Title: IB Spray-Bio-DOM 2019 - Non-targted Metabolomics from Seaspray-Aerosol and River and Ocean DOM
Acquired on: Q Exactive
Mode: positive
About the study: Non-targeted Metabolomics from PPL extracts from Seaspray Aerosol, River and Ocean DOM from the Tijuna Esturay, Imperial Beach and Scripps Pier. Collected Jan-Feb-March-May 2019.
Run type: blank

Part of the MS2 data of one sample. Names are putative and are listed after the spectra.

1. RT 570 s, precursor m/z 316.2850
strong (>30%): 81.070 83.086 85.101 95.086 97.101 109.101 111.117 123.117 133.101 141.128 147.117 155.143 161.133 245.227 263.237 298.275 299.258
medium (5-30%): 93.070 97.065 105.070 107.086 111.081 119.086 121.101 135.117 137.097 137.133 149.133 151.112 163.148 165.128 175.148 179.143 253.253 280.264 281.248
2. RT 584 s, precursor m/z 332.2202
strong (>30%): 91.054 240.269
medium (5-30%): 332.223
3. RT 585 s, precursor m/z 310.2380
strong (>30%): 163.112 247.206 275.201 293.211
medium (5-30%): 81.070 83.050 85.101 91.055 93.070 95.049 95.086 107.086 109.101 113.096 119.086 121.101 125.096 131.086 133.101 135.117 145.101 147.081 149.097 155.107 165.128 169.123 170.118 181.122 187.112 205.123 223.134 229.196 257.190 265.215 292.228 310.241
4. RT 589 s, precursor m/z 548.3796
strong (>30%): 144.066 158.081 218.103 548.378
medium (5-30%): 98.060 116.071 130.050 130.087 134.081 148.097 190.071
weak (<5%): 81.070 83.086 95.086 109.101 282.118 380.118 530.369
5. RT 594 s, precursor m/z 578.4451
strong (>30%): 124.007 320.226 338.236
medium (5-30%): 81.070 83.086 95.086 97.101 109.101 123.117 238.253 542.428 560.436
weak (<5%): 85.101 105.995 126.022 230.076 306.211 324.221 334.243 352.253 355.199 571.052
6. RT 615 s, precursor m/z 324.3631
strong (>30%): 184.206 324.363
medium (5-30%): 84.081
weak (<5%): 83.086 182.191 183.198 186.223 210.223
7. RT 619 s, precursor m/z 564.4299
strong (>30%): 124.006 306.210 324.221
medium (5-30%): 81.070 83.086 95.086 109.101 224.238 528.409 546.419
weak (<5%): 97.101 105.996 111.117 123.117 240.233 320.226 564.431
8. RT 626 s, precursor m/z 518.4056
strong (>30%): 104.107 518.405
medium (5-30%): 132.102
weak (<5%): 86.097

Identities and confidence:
1 (316.2850): Ion formula C18H38NO3+; adduct and structure open.
Annotated peaks: 81.070 C6H9+; 83.086 C6H11+; 85.101 C6H13+; 93.070 C7H9+; 95.086 C7H11+; 97.065 C6H9O+; 97.101 C7H13+; 105.070 C8H9+; 107.086 C8H11+; 109.101 C8H13+; 111.081 C7H11O+; 111.117 C8H15+; 119.086 C9H11+; 121.101 C9H13+; 123.117 C9H15+; 133.101 C10H13+; 135.117 C10H15+; 137.097 C9H13O+; 137.133 C10H17+; 141.128 C9H17O+; 147.117 C11H15+; 149.133 C11H17+; 151.112 C10H15O+; 155.143 C10H19O+; 161.133 C12H17+; 163.148 C12H19+; 165.128 C11H17O+; 245.227 C18H29+ (H9NO3 lost); 253.253 C17H33O+ (CH5NO2 lost); 263.237 C18H31O+ (2 H2O + NH3 lost); 280.264 C18H34NO+ (2 H2O lost); 281.248 C18H33O2+ (H2O + NH3 lost); 298.275 C18H36NO2+ (H2O lost); 299.258 C18H35O3+ (NH3 lost)
2 (332.2202): Ion formula C18H31NNaO3+; adduct and structure open. Another ion of the same compound would help confirm this. (p = 0.98).
Annotated peaks: 91.054 C7H7+; 332.223 precursor
3 (310.2380): Ion formula C18H32NO3+; adduct and structure open.
Annotated peaks: 81.070 C6H9+; 83.050 C5H7O+; 85.101 C6H13+; 91.055 C7H7+; 93.070 C7H9+; 95.049 C6H7O+; 95.086 C7H11+; 107.086 C8H11+; 109.101 C8H13+; 113.096 C7H13O+; 119.086 C9H11+; 121.101 C9H13+; 125.096 C8H13O+; 131.086 C10H11+; 133.101 C10H13+; 135.117 C10H15+; 145.101 C11H13+; 147.081 C10H11O+; 149.097 C10H13O+; 155.107 C9H15O2+; 163.112 C11H15O+; 165.128 C11H17O+; 169.123 C10H17O2+; 170.118 C9H16NO2+; 181.122 C11H17O2+; 223.134 C13H19O3+ (C5H13N lost); 229.196 C17H25+ (CH7NO3 lost); 247.206 C17H27O+ (CH5NO2 lost); 257.190 C18H25O+ (2 H2O + NH3 lost); 275.201 C18H27O2+ (H2O + NH3 lost); 292.228 C18H30NO2+ (H2O lost); 293.211 C18H29O3+ (NH3 lost); 310.241 precursor
4 (548.3796): Formula only (level 4): C28H53NO9, [M+H]+.
Annotated peaks: 81.070 C6H9+; 95.086 C7H11+; 98.060 C5H8NO+; 116.071 C5H10NO2+; 130.050 C5H8NO3+; 130.087 C6H12NO2+; 134.081 C5H12NO3+; 144.066 C6H10NO3+; 148.097 C6H14NO3+; 158.081 C7H12NO3+; 190.071 C7H12NO5+; 218.103 C9H16NO5+; 548.378 precursor
5 (578.4451): Ion C31H64NO6S+, likely [M+H]+ of C31H63NO6S; structure open. Class: Fatty Acyls.
Annotated peaks: 81.070 C6H9+; 83.086 C6H11+; 95.086 C7H11+; 97.101 C7H13+; 109.101 C8H13+; 123.117 C9H15+; 124.007 C2H6NO3S+; 238.253 C16H32N+; 320.226 C16H34NO3S+; 334.243 C17H36NO3S+; 338.236 C16H36NO4S+; 560.436 C31H62NO5S+ (H2O lost)
Chance of each structure for C31H63NO6S [M+H]+: CCCCCCCCCCCCCC(O)C(=O)NC(CS(=O)(=O)O)C(O)CCCCCCCCCCCCC (0.12); CC(C)CCCCCCCCCCC(O)C(=O)NC(CS(=O)(=O)O)C(O)CCCCCCCCCCC(C)C (in silico) (0.08); something else (0.80)
6 (324.3631): Ion formula C22H46N+; adduct and structure open.
Annotated peaks: 84.081 C5H10N+; 182.191 C12H24N+; 184.206 C12H26N+; 324.363 precursor
7 (564.4299): Ion C30H62NO6S+, likely [M+H]+ of C30H61NO6S; structure open. Class: Fatty Acyls. (p = 0.99).
Annotated peaks: 81.070 C6H9+; 83.086 C6H11+; 95.086 C7H11+; 97.101 C7H13+; 109.101 C8H13+; 124.006 C2H6NO3S+; 224.238 C15H30N+; 306.210 C15H32NO3S+; 324.221 C15H34NO4S+; 528.409 C30H58NO4S+ (2 H2O lost); 546.419 C30H60NO5S+ (H2O lost); 564.431 precursor
Chance of each structure for C30H61NO6S [M+H]+: CCCCCCCCCCCCCC(O)C(=O)NC(CS(=O)(=O)O)C(O)CCCCCCCCCCCC (0.13); something else (0.87)
8 (518.4056): Ion formula C28H56NO7+; adduct and structure open. (p = 0.98).
Annotated peaks: 86.097 C5H12N+; 104.107 C5H14NO+; 132.102 C6H14NO2+; 518.405 precursor
